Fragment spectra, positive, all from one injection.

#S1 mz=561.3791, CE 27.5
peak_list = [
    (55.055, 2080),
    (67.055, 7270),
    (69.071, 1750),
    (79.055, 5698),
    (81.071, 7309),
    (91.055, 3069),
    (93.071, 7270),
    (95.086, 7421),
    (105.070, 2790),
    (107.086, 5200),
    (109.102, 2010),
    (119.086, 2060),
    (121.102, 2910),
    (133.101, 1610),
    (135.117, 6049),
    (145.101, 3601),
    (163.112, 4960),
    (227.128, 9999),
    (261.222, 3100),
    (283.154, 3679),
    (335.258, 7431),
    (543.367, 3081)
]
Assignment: Fragment formulas: 335.258 C21H35O3+, 227.128 C12H19O4+, 95.086 C7H11+. The ion is C33H53O7+. (p = 0.96).

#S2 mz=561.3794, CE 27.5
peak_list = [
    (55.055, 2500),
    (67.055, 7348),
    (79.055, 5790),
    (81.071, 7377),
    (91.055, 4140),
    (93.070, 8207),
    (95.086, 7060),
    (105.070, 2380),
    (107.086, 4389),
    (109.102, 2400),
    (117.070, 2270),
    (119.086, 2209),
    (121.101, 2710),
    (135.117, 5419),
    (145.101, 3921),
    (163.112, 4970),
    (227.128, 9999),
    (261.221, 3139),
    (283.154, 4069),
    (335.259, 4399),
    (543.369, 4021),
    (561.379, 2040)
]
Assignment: Peaks explained: 227.128 C12H19O4+, 93.070 C7H9+, 81.071 C6H9+, 67.055 C5H7+. The ion is C33H53O7+. (p = 0.96).

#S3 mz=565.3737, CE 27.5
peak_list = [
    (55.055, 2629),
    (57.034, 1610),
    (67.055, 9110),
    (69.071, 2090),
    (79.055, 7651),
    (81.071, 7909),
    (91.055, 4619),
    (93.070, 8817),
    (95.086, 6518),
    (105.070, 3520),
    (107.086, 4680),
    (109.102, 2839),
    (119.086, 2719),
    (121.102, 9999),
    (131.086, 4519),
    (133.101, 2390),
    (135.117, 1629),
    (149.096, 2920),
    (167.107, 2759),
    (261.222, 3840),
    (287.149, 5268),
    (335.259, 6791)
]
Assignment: Peaks explained: 335.259 C21H35O3+, 121.102 C9H13+, 93.070 C7H9+, 81.071 C6H9+, 79.055 C6H7+, 67.055 C5H7+. Likely formula C32H52O8 ([M+H]+, ion C32H53O8+). (p = 0.95).

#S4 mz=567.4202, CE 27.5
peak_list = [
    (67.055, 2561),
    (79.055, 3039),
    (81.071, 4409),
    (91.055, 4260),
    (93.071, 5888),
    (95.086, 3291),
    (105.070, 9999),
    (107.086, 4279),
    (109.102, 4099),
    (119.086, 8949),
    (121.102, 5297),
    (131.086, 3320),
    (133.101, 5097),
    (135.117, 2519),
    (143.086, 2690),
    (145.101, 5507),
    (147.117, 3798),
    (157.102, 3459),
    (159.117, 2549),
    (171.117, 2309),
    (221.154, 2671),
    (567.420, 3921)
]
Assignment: Peaks explained: 145.101 C11H13+, 119.086 C9H11+, 105.070 C8H9+, 93.071 C7H9+. The ion is C40H55O2+. Likely class: Prenol lipids. (p = 1.00).

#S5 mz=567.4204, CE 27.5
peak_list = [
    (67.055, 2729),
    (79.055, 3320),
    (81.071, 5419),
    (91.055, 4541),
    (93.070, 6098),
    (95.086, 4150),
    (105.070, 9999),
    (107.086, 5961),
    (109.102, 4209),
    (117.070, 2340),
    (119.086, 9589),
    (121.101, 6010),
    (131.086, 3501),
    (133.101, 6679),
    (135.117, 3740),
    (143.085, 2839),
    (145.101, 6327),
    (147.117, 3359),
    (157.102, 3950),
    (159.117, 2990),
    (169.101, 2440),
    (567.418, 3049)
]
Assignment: Main product ions: 133.101 C10H13+, 119.086 C9H11+, 105.070 C8H9+. The ion is C40H55O2+. (p = 1.00).

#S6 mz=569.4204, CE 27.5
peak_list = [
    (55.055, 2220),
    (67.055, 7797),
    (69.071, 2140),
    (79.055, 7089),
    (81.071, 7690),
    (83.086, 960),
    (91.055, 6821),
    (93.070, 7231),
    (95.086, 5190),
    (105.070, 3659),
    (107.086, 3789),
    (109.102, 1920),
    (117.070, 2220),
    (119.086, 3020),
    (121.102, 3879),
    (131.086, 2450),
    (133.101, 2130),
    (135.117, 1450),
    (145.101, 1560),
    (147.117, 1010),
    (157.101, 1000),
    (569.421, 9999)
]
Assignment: Fragment formulas: 95.086 C7H11+, 93.070 C7H9+, 91.055 C7H7+, 81.071 C6H9+, 79.055 C6H7+, 67.055 C5H7+. The ion is C36H57O5+. (p = 0.94).

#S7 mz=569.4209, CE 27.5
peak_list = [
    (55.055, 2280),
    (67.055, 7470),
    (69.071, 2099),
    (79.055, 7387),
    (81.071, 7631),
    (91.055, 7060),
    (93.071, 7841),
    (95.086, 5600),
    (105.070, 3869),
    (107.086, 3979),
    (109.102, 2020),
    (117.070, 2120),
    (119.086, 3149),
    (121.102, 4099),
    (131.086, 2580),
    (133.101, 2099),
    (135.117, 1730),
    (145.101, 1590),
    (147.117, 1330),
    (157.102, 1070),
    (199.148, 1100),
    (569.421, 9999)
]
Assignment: Fragment formulas: 93.071 C7H9+, 81.071 C6H9+, 67.055 C5H7+. The ion is C36H57O5+. (p = 0.94).

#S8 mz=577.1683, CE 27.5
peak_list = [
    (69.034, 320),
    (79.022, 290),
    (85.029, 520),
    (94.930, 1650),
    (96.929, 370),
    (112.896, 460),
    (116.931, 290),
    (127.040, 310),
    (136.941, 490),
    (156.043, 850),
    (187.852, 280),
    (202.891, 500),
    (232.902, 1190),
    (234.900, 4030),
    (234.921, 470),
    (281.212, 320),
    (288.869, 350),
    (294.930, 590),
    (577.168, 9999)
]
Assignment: Unassigned.

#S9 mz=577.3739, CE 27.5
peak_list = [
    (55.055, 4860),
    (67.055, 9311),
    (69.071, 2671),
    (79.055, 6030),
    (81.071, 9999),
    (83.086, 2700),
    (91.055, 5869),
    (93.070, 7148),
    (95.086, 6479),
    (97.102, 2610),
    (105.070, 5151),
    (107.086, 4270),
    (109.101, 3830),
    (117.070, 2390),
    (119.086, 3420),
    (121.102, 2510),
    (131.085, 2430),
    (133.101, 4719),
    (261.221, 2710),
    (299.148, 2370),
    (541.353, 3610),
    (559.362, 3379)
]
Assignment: The ion is C33H53O8+. (p = 0.93).

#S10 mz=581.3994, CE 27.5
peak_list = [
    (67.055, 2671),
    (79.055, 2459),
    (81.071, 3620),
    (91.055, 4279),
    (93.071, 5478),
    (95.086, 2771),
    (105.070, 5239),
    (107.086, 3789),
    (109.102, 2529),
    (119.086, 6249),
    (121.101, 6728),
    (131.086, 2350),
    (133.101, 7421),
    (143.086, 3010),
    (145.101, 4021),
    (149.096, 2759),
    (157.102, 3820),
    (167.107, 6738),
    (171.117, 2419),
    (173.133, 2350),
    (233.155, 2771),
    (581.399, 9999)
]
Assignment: Fragment formulas: 167.107 C10H15O2+, 133.101 C10H13+, 121.101 C9H13+, 119.086 C9H11+. Likely formula C40H52O3 ([M+H]+, ion C40H53O3+). (p = 0.75).

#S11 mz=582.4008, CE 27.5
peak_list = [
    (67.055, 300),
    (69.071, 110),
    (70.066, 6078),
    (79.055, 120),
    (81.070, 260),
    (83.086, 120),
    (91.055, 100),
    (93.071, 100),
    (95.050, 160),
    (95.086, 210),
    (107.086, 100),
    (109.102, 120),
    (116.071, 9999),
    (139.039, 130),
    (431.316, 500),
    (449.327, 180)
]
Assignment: Unknown.

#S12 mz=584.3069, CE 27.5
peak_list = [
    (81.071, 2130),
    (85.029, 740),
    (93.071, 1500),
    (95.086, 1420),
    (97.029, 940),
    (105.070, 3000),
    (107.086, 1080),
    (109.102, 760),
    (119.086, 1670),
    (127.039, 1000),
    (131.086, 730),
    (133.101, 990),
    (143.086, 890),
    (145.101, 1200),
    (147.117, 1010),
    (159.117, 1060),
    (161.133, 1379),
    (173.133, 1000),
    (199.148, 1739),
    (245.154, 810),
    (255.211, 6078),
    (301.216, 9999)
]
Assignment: Peaks explained: 301.216 C20H29O2+, 255.211 C19H27+, 105.070 C8H9+. Likely formula C29H42O11 ([M+NH4]+, ion C29H46NO11+). Likely class: Prenol lipids. (p = 0.99).

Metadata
Source given for the study: Helianthus annuus
Mass spectrometer: Q Exactive
Project: Reference metabolome of Helianthus annuus, several tissues, redundant spectra removed
